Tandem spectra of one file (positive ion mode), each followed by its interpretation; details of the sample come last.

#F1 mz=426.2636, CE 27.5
* 81.0706 -> 21
* 91.0547 -> 43 <C7H7+>
* 93.0702 -> 76 <C7H9+>
* 107.0496 -> 35
* 121.0650 -> 1000 <C8H9O+>
* 124.0759 -> 218 <C7H10NO+>
* 126.0912 -> 33
* 133.1014 -> 37
* 135.1170 -> 58 <C10H15+>
* 136.0620 -> 43
* 138.0915 -> 83 <C8H12NO+>
* 145.1013 -> 37
* 150.0916 -> 40 <C9H12NO+>
* 152.1073 -> 20
* 163.1116 -> 147 <C11H15O+>
* 164.1071 -> 47 <C10H14NO+>
* 180.1019 -> 37
* 244.1336 -> 53 <C15H18NO2+>
* 260.2022 -> 20
* 270.1850 -> 48 <C18H24NO+>
* 288.1956 -> 121 <C18H26NO2+>
* 408.2523 -> 175 <C26H34NO3+ loss of H2O>
* 426.2635 -> 904 <C26H36NO4+ (precursor)>
ID: The ion is C26H36NO4+.

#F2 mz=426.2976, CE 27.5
* 57.0344 -> 93 <C3H5O+>
* 57.0708 -> 437 <C4H9+>
* 58.0106 -> 37
* 67.0548 -> 44 <C5H7+>
* 69.0708 -> 46 <C5H9+>
* 71.0863 -> 364 <C5H11+>
* 75.0447 -> 438 <C3H7O2+>
* 83.0860 -> 65 <C6H11+>
* 85.1018 -> 204 <C6H13+>
* 97.1016 -> 107 <C7H13+>
* 98.9845 -> 307 <H4O4P+>
* 124.0159 -> 43 <C2H7NO3P+>
* 214.0387 -> 51
* 245.8138 -> 45
* 383.2561 -> 1000 <C18H40O6P+ loss of C2H5N>
* 426.2974 -> 920 <C20H45NO6P+ (precursor)>
ID: The ion is C20H45NO6P+.

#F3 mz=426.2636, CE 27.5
* 91.0548 -> 41 <C7H7+>
* 93.0704 -> 84 <C7H9+>
* 103.0548 -> 27
* 121.0650 -> 964 <C8H9O+>
* 124.0758 -> 104 <C7H10NO+>
* 135.1171 -> 28
* 138.0915 -> 41 <C8H12NO+>
* 145.1013 -> 37
* 150.0916 -> 35
* 163.1120 -> 88 <C11H15O+>
* 164.1074 -> 30
* 190.1229 -> 25
* 192.1383 -> 42 <C12H18NO+>
* 244.1333 -> 40 <C15H18NO2+>
* 260.2005 -> 46 <C17H26NO+>
* 270.1844 -> 59 <C18H24NO+>
* 288.1954 -> 218 <C18H26NO2+>
* 306.2060 -> 42 <C18H28NO3+>
* 352.1176 -> 35
* 408.2541 -> 126 <C26H34NO3+ loss of H2O>
* 426.2638 -> 1000 <C26H36NO4+ (precursor)>
ID: The ion is C26H36NO4+.

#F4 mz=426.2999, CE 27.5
* 67.0550 -> 49 <C5H7+>
* 79.0549 -> 28 <C6H7+>
* 81.0709 -> 48 <C6H9+>
* 93.0705 -> 49 <C7H9+>
* 95.0862 -> 38 <C7H11+>
* 103.0546 -> 26 <C8H7+>
* 105.0703 -> 27 <C8H9+>
* 107.0858 -> 35 <C8H11+>
* 109.1017 -> 26 <C8H13+>
* 120.0810 -> 1000 <C8H10N+>
* 121.1013 -> 27 <C9H13+>
* 135.1166 -> 26 <C10H15+>
* 149.0600 -> 26 <C9H9O2+>
* 164.0706 -> 27
* 166.0863 -> 464 <C9H12NO2+>
* 261.2212 -> 42 <C18H29O+>
* 426.2993 -> 108 <C27H40NO3+ (precursor)>
ID: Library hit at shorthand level: FA 18:3 amide of phenylalanine | C27H39NO3 | [M+H]+.

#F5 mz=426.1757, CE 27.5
* 53.0395 -> 37
* 69.0343 -> 60 <C4H5O+>
* 81.0342 -> 122 <C5H5O+>
* 85.0291 -> 96 <C4H5O2+>
* 97.0288 -> 43 <C5H5O2+>
* 99.0446 -> 644 <C5H7O2+>
* 109.0289 -> 46 <C6H5O2+>
* 127.0390 -> 52 <C6H7O3+>
* 137.0599 -> 100 <C8H9O2+>
* 149.0597 -> 64 <C9H9O2+>
* 164.0715 -> 29
* 166.0861 -> 1000 <C9H12NO2+>
* 426.1757 -> 715 <C20H28NO9+ (precursor)>
ID: C20H28NO9+; most likely C20H27NO9 as [M+H]+. No structure assigned. Likely class: Saccharolipids.

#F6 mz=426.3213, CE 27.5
* 55.0552 -> 29 <C4H7+>
* 56.0505 -> 35
* 57.0706 -> 38 <C4H9+>
* 60.0453 -> 145 <C2H6NO+>
* 67.0551 -> 128 <C5H7+>
* 69.0707 -> 164 <C5H9+>
* 79.0548 -> 40 <C6H7+>
* 81.0707 -> 123 <C6H9+>
* 83.0499 -> 126 <C5H7O+>
* 83.0864 -> 33 <C6H11+>
* 93.0707 -> 39 <C7H9+>
* 95.0860 -> 99 <C7H11+>
* 97.0664 -> 25
* 100.0759 -> 26
* 105.0710 -> 28
* 107.0857 -> 31 <C8H11+>
* 108.0810 -> 37 <C7H10N+>
* 109.1016 -> 29 <C8H13+>
* 110.0605 -> 191 <C6H8NO+>
* 111.0446 -> 34 <C6H7O2+>
* 112.0764 -> 163 <C6H10NO+>
* 113.0604 -> 220 <C6H9O2+>
* 124.0761 -> 38 <C7H10NO+>
* 128.0708 -> 99 <C6H10NO2+>
* 130.0863 -> 80 <C6H12NO2+>
* 136.0760 -> 117 <C8H10NO+>
* 138.0916 -> 38 <C8H12NO+>
* 152.0706 -> 126 <C8H10NO2+>
* 154.0863 -> 340 <C8H12NO2+>
* 156.1020 -> 135 <C8H14NO2+>
* 166.0860 -> 110 <C9H12NO2+>
* 170.0811 -> 100 <C8H12NO3+>
* 172.0970 -> 148 <C8H14NO3+>
* 184.0971 -> 103 <C9H14NO3+>
* 408.3110 -> 653 <C24H42NO4+ loss of H2O>
* 426.3214 -> 1000 <C24H44NO5+ (precursor)>
ID: The ion is C24H44NO5+.

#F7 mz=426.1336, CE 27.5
* 332.0913 -> 5 <C20H14NO4+ loss of C6H6O>
* 396.1252 -> 12
* 398.1390 -> 40 <C25H20NO4+ loss of CO>
* 408.1238 -> 36 <C26H18NO4+ loss of H2O>
* 424.1169 -> 7
* 426.1334 -> 1000 <C26H20NO5+ (precursor)>
ID: The ion is C26H20NO5+.

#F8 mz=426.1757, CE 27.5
* 53.0396 -> 21
* 55.0188 -> 17
* 69.0342 -> 23
* 71.0498 -> 16
* 81.0340 -> 87 <C5H5O+>
* 85.0288 -> 85 <C4H5O2+>
* 90.0553 -> 30 <C3H8NO2+>
* 91.0547 -> 17
* 93.0704 -> 26 <C7H9+>
* 97.0288 -> 73 <C5H5O2+>
* 99.0446 -> 482 <C5H7O2+>
* 105.9479 -> 16
* 107.0486 -> 15
* 109.0285 -> 65 <C6H5O2+>
* 121.0651 -> 377 <C8H9O+>
* 124.0755 -> 20
* 125.0607 -> 15
* 127.0391 -> 74 <C6H7O3+>
* 137.0597 -> 95 <C8H9O2+>
* 145.0493 -> 21
* 149.0594 -> 33 <C9H9O2+>
* 164.0705 -> 104 <C9H10NO2+>
* 166.0722 -> 78
* 166.0860 -> 622 <C9H12NO2+>
* 178.0864 -> 96 <C10H12NO2+>
* 184.0970 -> 18
* 192.1024 -> 16
* 202.1070 -> 62 <C9H16NO4+>
* 208.0969 -> 33 <C11H14NO3+>
* 220.7968 -> 16
* 325.8882 -> 15
* 328.1396 -> 58 <C15H22NO7+ loss of C5H6O2>
* 346.1499 -> 18
* 364.1595 -> 34
* 408.1642 -> 57 <C20H26NO8+ loss of H2O>
* 426.1743 -> 1000 <C20H28NO9+ (precursor)>
ID: C20H28NO9+; most likely C20H27NO9 as [M+H]+. No structure assigned.

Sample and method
Species named by the depositors: Coptis chinensis
Mass spectrometer: Q Exactive
Title: Reference metabolome of Coptis chinensis, several tissues, redundant spectra removed
